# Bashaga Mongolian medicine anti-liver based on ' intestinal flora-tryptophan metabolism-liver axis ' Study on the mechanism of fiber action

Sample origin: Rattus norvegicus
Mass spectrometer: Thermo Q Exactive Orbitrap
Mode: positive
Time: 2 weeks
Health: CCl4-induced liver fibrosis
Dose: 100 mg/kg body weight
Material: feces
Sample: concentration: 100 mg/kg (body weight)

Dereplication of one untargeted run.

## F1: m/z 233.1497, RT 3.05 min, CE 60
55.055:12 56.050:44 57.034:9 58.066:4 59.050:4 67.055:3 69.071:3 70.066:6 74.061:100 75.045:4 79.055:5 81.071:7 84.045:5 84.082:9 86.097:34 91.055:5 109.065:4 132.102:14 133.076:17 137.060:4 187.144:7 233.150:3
C10H21N2O4+; most likely C10H20N2O4 as [M+H]+. No structure assigned. Class: Carboxylic acids and derivatives. (p = 0.99).
Annotated peaks: 55.055: C4H7+ | 56.050: C3H6N+ | 57.034: C3H5O+ | 58.066: C3H8N+ | 70.066: C4H8N+ | 74.061: C3H8NO+ | 75.045: C3H7O2+ | 79.055: C6H7+ | 81.071: C6H9+ | 84.045: C4H6NO+ | 84.082: C5H10N+ | 86.097: C5H12N+ | 91.055: C7H7+ | 109.065: C7H9O+ | 132.102: C6H14NO2+ | 133.076: C8H9N2+ | 137.060: C8H9O2+ loss of C2H12N2O2 | 187.144: C9H19N2O2+ loss of CH2O2 | 233.150: precursor
Possible structures for C10H20N2O4 [M+H]+ (probability): Threonylleucine, CC(C)CC(NC(=O)C(N)C(C)O)C(=O)O 8% | Thr-Ile, CCC(C)C(NC(=O)C(N)C(C)O)C(=O)O 4% | something else 88%

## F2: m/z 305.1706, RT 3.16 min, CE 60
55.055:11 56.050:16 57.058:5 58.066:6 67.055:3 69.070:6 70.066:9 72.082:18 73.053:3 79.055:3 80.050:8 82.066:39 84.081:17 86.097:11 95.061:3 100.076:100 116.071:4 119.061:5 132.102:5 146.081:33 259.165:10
C13H25N2O6+; most likely C13H24N2O6 as [M+H]+. No structure assigned. Class: Carboxylic acids and derivatives. (p = 0.95).
Annotated peaks: 55.055: C4H7+ | 56.050: C3H6N+ | 58.066: C3H8N+ | 69.070: C5H9+ | 70.066: C4H8N+ | 72.082: C4H10N+ | 80.050: C5H6N+ | 82.066: C5H8N+ | 84.081: C5H10N+ | 86.097: C5H12N+ | 100.076: C5H10NO+ | 119.061: C7H7N2+ | 132.102: C6H14NO2+ | 146.081: C6H12NO3+
Possible structures for C13H24N2O6 [M+H]+ (probability): CCC(C)C(NC(=O)C(NC(C)C(=O)O)C(C)O)C(=O)O (in silico) 5% | CCC(C)C(NC(=O)C(C)NC(C(=O)O)C(C)O)C(=O)O (in silico) 5% | something else 90%

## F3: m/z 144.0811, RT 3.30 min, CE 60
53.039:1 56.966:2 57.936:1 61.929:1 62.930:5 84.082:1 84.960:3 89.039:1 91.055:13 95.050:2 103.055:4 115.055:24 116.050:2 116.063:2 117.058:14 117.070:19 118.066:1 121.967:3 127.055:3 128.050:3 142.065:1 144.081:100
The ion is C10H10N+. Class: Indoles and derivatives. (p = 1.00).
Annotated peaks: 91.055: C7H7+ loss of C3H3N | 103.055: C8H7+ loss of C2H3N | 115.055: C9H7+ loss of CH3N | 116.050: C8H6N+ loss of C2H4 | 116.063: C9H8+• | 117.058: C8H7N+• | 117.070: C9H9+ loss of HCN | 127.055: C10H7+ loss of NH3 | 128.050: C9H6N+ loss of CH4 | 144.081: precursor

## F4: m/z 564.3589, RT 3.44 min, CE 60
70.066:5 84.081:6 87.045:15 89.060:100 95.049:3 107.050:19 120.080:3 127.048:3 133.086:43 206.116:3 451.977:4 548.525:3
Best structure, with high confidence: dodecaethylene glycol, OCCOCCOCCOCCOCCOCCOCCOCCOCCOCCOCCOCCO (C24H50O13, [M+NH4]+). Class: Organooxygen compounds. (p = 0.93).
Annotated peaks: 87.045: C4H7O2+ | 89.060: C4H9O2+ | 107.050: C7H7O+ | 133.086: C6H13O3+
Possible structures for C24H50O13 [M+NH4]+ (probability): dodecaethylene glycol, OCCOCCOCCOCCOCCOCCOCCOCCOCCOCCOCCOCCO 93% | something else 7%

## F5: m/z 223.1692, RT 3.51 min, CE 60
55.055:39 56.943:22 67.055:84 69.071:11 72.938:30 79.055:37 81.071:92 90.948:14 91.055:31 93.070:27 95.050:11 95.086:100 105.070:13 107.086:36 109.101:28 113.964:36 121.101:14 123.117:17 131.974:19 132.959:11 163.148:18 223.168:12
The ion is C14H23O2+. (p = 1.00).
Annotated peaks: 55.055: C4H7+ | 67.055: C5H7+ | 69.071: C5H9+ | 79.055: C6H7+ | 81.071: C6H9+ | 91.055: C7H7+ | 93.070: C7H9+ | 95.050: C6H7O+ | 95.086: C7H11+ | 105.070: C8H9+ | 107.086: C8H11+ | 109.101: C8H13+ | 121.101: C9H13+ | 123.117: C9H15+ | 163.148: C12H19+ loss of C2H4O2 | 223.168: precursor

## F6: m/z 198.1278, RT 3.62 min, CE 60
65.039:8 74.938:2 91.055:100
The ion is C14H16N+. Class: Benzene and substituted derivatives. (p = 1.00).
Annotated peaks: 65.039: C5H5+ | 91.055: C7H7+

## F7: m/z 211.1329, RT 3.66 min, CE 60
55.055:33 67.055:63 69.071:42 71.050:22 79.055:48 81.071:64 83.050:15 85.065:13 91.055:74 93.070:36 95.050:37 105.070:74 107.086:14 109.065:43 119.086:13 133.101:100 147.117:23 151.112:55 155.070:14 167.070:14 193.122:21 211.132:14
C12H19O3+; most likely C12H18O3 as [M+H]+. No structure assigned. (p = 0.79).
Annotated peaks: 55.055: C4H7+ | 67.055: C5H7+ | 69.071: C5H9+ | 71.050: C4H7O+ | 79.055: C6H7+ | 81.071: C6H9+ | 83.050: C5H7O+ | 85.065: C5H9O+ | 91.055: C7H7+ | 93.070: C7H9+ | 95.050: C6H7O+ | 105.070: C8H9+ | 107.086: C8H11+ | 109.065: C7H9O+ | 119.086: C9H11+ loss of C3H8O3 | 133.101: C10H13+ loss of C2H6O3 | 147.117: C11H15+ loss of CH2O2 + H2O | 151.112: C10H15O+ loss of C2H4O2 | 155.070: C8H11O3+ loss of C4H8 | 167.070: C9H11O3+ loss of C3H8 | 193.122: C12H17O2+ loss of H2O | 211.132: precursor

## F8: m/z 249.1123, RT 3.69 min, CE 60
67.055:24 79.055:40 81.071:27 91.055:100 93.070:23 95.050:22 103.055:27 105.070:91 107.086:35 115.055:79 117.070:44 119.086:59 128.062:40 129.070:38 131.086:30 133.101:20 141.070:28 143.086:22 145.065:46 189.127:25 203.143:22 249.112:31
The ion is C14H17O4+. (p = 0.94).
Annotated peaks: 67.055: C5H7+ | 79.055: C6H7+ | 81.071: C6H9+ | 91.055: C7H7+ | 93.070: C7H9+ | 95.050: C6H7O+ | 103.055: C8H7+ | 105.070: C8H9+ | 107.086: C8H11+ | 115.055: C9H7+ | 117.070: C9H9+ | 119.086: C9H11+ | 128.062: C10H8+• | 129.070: C10H9+ | 131.086: C10H11+ | 133.101: C10H13+ | 141.070: C11H9+ | 143.086: C11H11+ | 145.065: C10H9O+ | 249.112: precursor

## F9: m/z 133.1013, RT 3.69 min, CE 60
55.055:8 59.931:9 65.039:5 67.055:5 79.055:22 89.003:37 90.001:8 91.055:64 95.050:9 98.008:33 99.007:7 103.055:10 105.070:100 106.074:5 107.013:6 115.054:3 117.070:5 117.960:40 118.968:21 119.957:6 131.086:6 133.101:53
The ion is C10H13+. (p = 1.00).
Annotated peaks: 55.055: C4H7+ loss of C6H6 | 65.039: C5H5+ loss of C5H8 | 67.055: C5H7+ loss of C5H6 | 79.055: C6H7+ loss of C4H6 | 91.055: C7H7+ loss of C3H6 | 103.055: C8H7+ loss of C2H6 | 105.070: C8H9+ loss of C2H4 | 117.070: C9H9+ loss of CH4 | 133.101: precursor

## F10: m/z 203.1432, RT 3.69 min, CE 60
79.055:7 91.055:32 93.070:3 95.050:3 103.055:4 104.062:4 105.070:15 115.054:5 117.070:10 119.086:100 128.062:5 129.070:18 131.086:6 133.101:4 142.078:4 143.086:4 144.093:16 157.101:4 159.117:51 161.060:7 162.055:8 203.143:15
The ion is C14H19O+. (p = 0.99).
Annotated peaks: 79.055: C6H7+ | 91.055: C7H7+ | 103.055: C8H7+ | 105.070: C8H9+ loss of C6H10O | 115.054: C9H7+ loss of C5H12O | 117.070: C9H9+ loss of C5H10O | 119.086: C9H11+ loss of C5H8O | 129.070: C10H9+ loss of C4H10O | 131.086: C10H11+ loss of C4H8O | 133.101: C10H13+ loss of C4H6O | 144.093: C11H12+• | 157.101: C12H13+ loss of C2H6O | 159.117: C12H15+ loss of C2H4O | 203.143: precursor

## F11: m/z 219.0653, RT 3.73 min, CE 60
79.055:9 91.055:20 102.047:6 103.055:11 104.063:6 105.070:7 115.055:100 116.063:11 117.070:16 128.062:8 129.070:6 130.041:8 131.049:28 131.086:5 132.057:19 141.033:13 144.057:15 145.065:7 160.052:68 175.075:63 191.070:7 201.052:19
C12H11O4+; most likely C12H10O4 as [M+H]+. No structure assigned. Class: Naphthalenes. (p = 0.99).
Annotated peaks: 79.055: C6H7+ | 91.055: C7H7+ | 103.055: C8H7+ | 105.070: C8H9+ | 115.055: C9H7+ | 116.063: C9H8+• | 117.070: C9H9+ | 129.070: C10H9+ loss of C2H2O4 | 131.049: C9H7O+ loss of C3H4O3 | 131.086: C10H11+ loss of C2O4 | 132.057: C9H8O+• | 144.057: C10H8O+• | 145.065: C10H9O+ loss of C2H2O3 | 160.052: C10H8O2+• | 175.075: C11H11O2+ loss of CO2 | 191.070: C11H11O3+ loss of CO

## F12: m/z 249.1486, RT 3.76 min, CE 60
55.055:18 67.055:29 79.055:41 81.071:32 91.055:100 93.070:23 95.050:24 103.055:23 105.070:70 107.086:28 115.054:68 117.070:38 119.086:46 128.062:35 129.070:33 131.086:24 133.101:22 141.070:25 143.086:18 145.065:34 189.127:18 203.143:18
The ion is C15H21O3+. (p = 1.00).
Annotated peaks: 55.055: C4H7+ | 67.055: C5H7+ | 79.055: C6H7+ | 81.071: C6H9+ | 91.055: C7H7+ | 93.070: C7H9+ | 95.050: C6H7O+ | 103.055: C8H7+ | 105.070: C8H9+ | 107.086: C8H11+ | 115.054: C9H7+ | 117.070: C9H9+ | 119.086: C9H11+ | 128.062: C10H8+• | 129.070: C10H9+ | 131.086: C10H11+ | 133.101: C10H13+ | 143.086: C11H11+ | 145.065: C10H9O+ | 189.127: C13H17O+ loss of C2H4O2 | 203.143: C14H19O+ loss of CH2O2

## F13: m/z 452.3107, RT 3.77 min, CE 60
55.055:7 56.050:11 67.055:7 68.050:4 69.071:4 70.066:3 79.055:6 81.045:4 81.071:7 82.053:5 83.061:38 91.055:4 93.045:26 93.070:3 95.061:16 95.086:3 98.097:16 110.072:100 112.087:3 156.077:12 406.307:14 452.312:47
C24H42N3O5+; most likely C24H41N3O5 as [M+H]+. No structure assigned. Class: Carboxylic acids and derivatives. (p = 0.90).
Annotated peaks: 55.055: C4H7+ | 56.050: C3H6N+ | 67.055: C5H7+ | 79.055: C6H7+ | 81.071: C6H9+ | 83.061: C4H7N2+ | 91.055: C7H7+ | 93.045: C5H5N2+ | 95.061: C5H7N2+ | 98.097: C6H12N+ | 110.072: C5H8N3+ | 156.077: C6H10N3O2+ | 452.312: precursor
Possible structures for C24H41N3O5 [M+H]+ (probability): O=C(O)CCCCCCCCCCCCCCCCC(=O)NC(Cc1cnc[nH]1)C(=O)O (in silico) 9% | O=C(CCCCCCCC1OC1CCCCCCCCO)NC(Cc1cnc[nH]1)C(=O)O (in silico) 5% | something else 86%

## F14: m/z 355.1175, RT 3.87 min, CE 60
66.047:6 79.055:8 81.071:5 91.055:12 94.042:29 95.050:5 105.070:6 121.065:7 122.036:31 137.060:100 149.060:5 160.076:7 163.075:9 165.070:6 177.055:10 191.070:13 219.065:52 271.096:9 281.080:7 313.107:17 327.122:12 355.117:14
The ion is C20H19O6+. (p = 0.96).
Annotated peaks: 79.055: C6H7+ | 81.071: C6H9+ | 91.055: C7H7+ | 94.042: C6H6O+• | 95.050: C6H7O+ | 105.070: C8H9+ | 121.065: C8H9O+ | 122.036: C7H6O2+• | 137.060: C8H9O2+ | 149.060: C9H9O2+ | 163.075: C10H11O2+ | 165.070: C13H9+ | 177.055: C10H9O3+ | 191.070: C11H11O3+ | 355.117: precursor

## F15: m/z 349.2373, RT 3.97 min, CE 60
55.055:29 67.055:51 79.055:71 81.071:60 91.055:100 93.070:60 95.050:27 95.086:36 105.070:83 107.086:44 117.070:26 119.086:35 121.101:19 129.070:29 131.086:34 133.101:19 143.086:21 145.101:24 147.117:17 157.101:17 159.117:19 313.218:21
The ion is C21H33O4+. (p = 1.00).
Annotated peaks: 55.055: C4H7+ | 67.055: C5H7+ | 79.055: C6H7+ | 81.071: C6H9+ | 91.055: C7H7+ | 93.070: C7H9+ | 95.050: C6H7O+ | 95.086: C7H11+ | 105.070: C8H9+ | 107.086: C8H11+ | 117.070: C9H9+ | 119.086: C9H11+ | 121.101: C9H13+ | 129.070: C10H9+ | 131.086: C10H11+ | 133.101: C10H13+ | 143.086: C11H11+ | 145.101: C11H13+ | 147.117: C11H15+ | 157.101: C12H13+ | 159.117: C12H15+ | 313.218: C21H29O2+ loss of 2 H2O

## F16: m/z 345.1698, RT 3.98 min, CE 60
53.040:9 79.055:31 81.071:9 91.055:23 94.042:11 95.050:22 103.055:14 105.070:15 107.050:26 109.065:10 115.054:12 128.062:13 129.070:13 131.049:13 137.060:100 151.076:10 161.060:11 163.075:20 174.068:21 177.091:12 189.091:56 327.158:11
The ion is C20H25O5+. (p = 0.99).
Annotated peaks: 53.040: C4H5+ | 79.055: C6H7+ | 81.071: C6H9+ | 91.055: C7H7+ | 94.042: C6H6O+• | 95.050: C6H7O+ | 103.055: C8H7+ | 105.070: C8H9+ | 107.050: C7H7O+ | 109.065: C7H9O+ | 115.054: C9H7+ | 128.062: C10H8+• | 129.070: C10H9+ | 131.049: C9H7O+ | 137.060: C8H9O2+ | 151.076: C9H11O2+ | 161.060: C10H9O2+ | 163.075: C10H11O2+ | 174.068: C11H10O2+• | 177.091: C11H13O2+ | 189.091: C12H13O2+

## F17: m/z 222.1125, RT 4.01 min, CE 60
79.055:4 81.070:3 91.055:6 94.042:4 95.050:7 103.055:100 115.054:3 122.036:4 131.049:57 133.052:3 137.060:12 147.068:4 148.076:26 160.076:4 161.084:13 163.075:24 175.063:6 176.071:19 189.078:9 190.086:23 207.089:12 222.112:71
The ion is C12H16NO3+. (p = 0.99).
Annotated peaks: 91.055: C7H7+ | 95.050: C6H7O+ | 103.055: C8H7+ | 131.049: C9H7O+ loss of C3H9NO2 | 137.060: C8H9O2+ loss of C4H7NO | 148.076: C9H10NO+ loss of C3H6O2 | 160.076: C10H10NO+ loss of C2H6O2 | 161.084: C10H11NO+• | 163.075: C10H11O2+ loss of C2H5NO | 176.071: C10H10NO2+ loss of C2H6O | 190.086: C11H12NO2+ loss of CH4O | 207.089: C11H13NO3+• | 222.112: precursor
Possible structures for C12H15NO3 [M+H]+ (probability): N-[3-(4-hydroxy-3-methoxyphenyl)prop-2-enyl]acetamide, COc1cc(C=CCNC(C)=O)ccc1O 28% | something else 72%

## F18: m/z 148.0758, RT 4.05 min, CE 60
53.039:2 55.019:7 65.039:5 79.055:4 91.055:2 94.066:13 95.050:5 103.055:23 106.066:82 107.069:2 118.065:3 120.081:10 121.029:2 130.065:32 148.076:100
The ion is C9H10NO+. Class: Quinolines and derivatives. Possibly formed in the source. (p = 1.00).
Annotated peaks: 55.019: C3H3O+ loss of C6H7N | 65.039: C5H5+ loss of C4H5NO | 79.055: C6H7+ loss of C3H3NO | 94.066: C6H8N+ loss of C3H2O | 95.050: C6H7O+ loss of C3H3N | 103.055: C8H7+ loss of CH3NO | 106.066: C7H8N+ loss of C2H2O | 120.081: C8H10N+ loss of CO | 130.065: C9H8N+ loss of H2O | 148.076: precursor

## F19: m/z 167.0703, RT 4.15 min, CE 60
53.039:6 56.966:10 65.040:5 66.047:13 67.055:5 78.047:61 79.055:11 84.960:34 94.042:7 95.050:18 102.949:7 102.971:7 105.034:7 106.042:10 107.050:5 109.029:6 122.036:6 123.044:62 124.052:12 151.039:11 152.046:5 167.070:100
The ion is C9H11O3+. (p = 0.99).
Annotated peaks: 53.039: C4H5+ | 65.040: C5H5+ | 67.055: C5H7+ | 78.047: C6H6+• | 79.055: C6H7+ loss of C3H4O3 | 94.042: C6H6O+• | 95.050: C6H7O+ loss of C3H4O2 | 105.034: C7H5O+ loss of C2H6O2 | 106.042: C7H6O+• | 107.050: C7H7O+ loss of C2H4O2 | 109.029: C6H5O2+ loss of C3H6O | 123.044: C7H7O2+ loss of C2H4O | 124.052: C7H8O2+• | 151.039: C8H7O3+ loss of CH4 | 167.070: precursor

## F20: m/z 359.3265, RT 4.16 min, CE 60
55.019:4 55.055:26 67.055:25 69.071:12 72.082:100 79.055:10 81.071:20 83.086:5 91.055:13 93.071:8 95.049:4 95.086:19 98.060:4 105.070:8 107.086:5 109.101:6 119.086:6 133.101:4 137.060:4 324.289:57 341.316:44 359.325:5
C20H43N2O3+; most likely C20H42N2O3 as [M+H]+. No structure assigned. (p = 0.94).
Annotated peaks: 55.055: C4H7+ | 67.055: C5H7+ | 69.071: C5H9+ | 72.082: C4H10N+ | 79.055: C6H7+ | 81.071: C6H9+ | 83.086: C6H11+ | 91.055: C7H7+ | 93.071: C7H9+ | 95.049: C6H7O+ | 95.086: C7H11+ | 105.070: C8H9+ | 107.086: C8H11+ | 109.101: C8H13+ | 119.086: C9H11+ | 359.325: precursor
Possible structures for C20H42N2O3 [M+H]+ (probability): NCCCCNC(=O)CCCCCCCCC(O)CCCCCCO (in silico) 9% | NCCCCNC(=O)CCCCCCCC(O)CCCCCCCO (in silico) 7% | something else 84%
